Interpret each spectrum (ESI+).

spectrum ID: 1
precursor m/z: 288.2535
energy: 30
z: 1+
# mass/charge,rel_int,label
88.0756,565,C4H10NO+
106.0862,1000,C4H12NO2+
109.1014,141,C8H13+
204.8349,166,
227.2001,358,C14H27O2+ (loss of C2H7NO)
-> Lauryl diethanolamide, CCCCCCCCCCCC(=O)N(CCO)CCO or a close isomer (C16H33NO3, [M+H]+). Class: Fatty Acyls. RT = 12.9 min.
Possible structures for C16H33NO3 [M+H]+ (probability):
  0.16 Lauryl diethanolamide, CCCCCCCCCCCC(=O)N(CCO)CCO
  0.84 none of these

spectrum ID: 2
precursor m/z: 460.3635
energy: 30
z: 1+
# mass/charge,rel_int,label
59.0604,654,
74.1036,663,
88.1118,673,
119.0856,975,C9H11+
159.0652,1000,C7H11O4+
166.8854,602,
356.1925,544,
383.3140,994,C23H43O4+ (loss of C2H7NO2)
-> Ion formula C25H50NO6+; adduct and structure open. RT = 12.9 min

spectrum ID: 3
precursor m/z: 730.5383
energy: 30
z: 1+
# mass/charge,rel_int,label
81.0698,85,C6H9+
83.0855,45,C6H11+
85.1011,18,
93.0699,13,
95.0854,102,C7H11+
97.1010,45,C7H13+
107.0853,14,
109.1010,71,C8H13+
111.1165,20,
121.1010,18,
123.1166,57,C9H15+
133.1009,13,
135.1165,15,
137.1325,27,
147.1168,11,
149.1321,10,
151.1478,14,
161.1319,10,
163.1481,13,
175.1484,11,
245.2263,10,
263.2368,44,C18H31O+
306.2792,34,
327.2889,21,
337.2738,21,
589.5189,1000,C38H69O4+
590.5228,100,
-> PE 35:2, C40H76NO8P, [M+H]+; phosphatidylethanolamine by its class-specific fragments. RT = 12.9 min

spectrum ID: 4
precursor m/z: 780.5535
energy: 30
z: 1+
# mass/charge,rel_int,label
82.9588,98,
93.0700,97,C7H9+
109.1008,118,C8H13+
184.0737,314,C5H15NO4P+
192.0050,225,C5H7NO5P+
336.2279,96,
353.3040,172,C22H41O3+
499.8835,106,
566.2136,103,
634.1499,103,
639.5355,1000,C42H71O4+
-> Ion formula C44H79NO8P+; adduct and structure open. RT = 12.9 min

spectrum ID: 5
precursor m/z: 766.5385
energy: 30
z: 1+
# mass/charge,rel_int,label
95.0855,136,C7H11+
109.1018,149,C8H13+
144.1021,200,C7H14NO2+
184.0756,160,C12H10NO+
340.3214,218,C21H42NO2+
341.3065,680,C24H39N+•
625.5190,1000,C41H69O4+
750.3013,155,
-> Ion formula C43H77NO8P+; adduct and structure open. Class: Glycerophospholipids. RT = 12.9 min

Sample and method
Organism or sample type: Caenorhabditis elegans
MS platform: Thermo Orbitrap ID-X Tribrid
Material: whole worms (day 1 adults)
Time: day 1 adult
Method: positive mode lipidomics, C18
Genotype: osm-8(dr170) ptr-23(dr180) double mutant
Medium: NGM plates with OP50, 51 mM NaCl
Sample metadata: sample source: C.Elegans tissue
Project: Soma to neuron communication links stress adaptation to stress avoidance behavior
